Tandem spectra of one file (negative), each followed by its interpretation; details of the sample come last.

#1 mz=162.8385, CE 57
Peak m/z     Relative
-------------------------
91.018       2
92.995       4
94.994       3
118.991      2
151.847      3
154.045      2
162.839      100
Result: No annotation. Retention time: 28 s.

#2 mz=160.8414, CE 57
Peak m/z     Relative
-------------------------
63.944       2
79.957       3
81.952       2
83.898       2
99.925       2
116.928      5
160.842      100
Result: Unassigned. Retention time: 27 s.

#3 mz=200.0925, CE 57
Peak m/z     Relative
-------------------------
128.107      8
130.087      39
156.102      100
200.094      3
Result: Likely formula C9H15NO4 ([M-H]-, ion C9H14NO4-). Retention time: 26 s.
Peak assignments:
  128.107 C7H14NO- loss of C2O3
  130.087 C6H12NO2- loss of C3H2O2
  156.102 C8H14NO2- loss of CO2
Candidates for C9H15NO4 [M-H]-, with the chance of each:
  4-methyl-2-(2-oxopropanoylamino)pentanoic acid, CC(=O)C(=O)NC(CC(C)C)C(=O)O 0.10
  other 0.90

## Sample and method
Mass spectrometer: Thermo Q Exactive HF hybrid Orbitrap
Material: bacterial growth medium
Run type: medium control
Medium: Brain Heart Infusion
Dose: 20 µM
Run details: factor: Amoxapine; chromatography: HILIC; ACQUITY UPLC BEH Amide (150 x 2.1mm,1.7um)
Project: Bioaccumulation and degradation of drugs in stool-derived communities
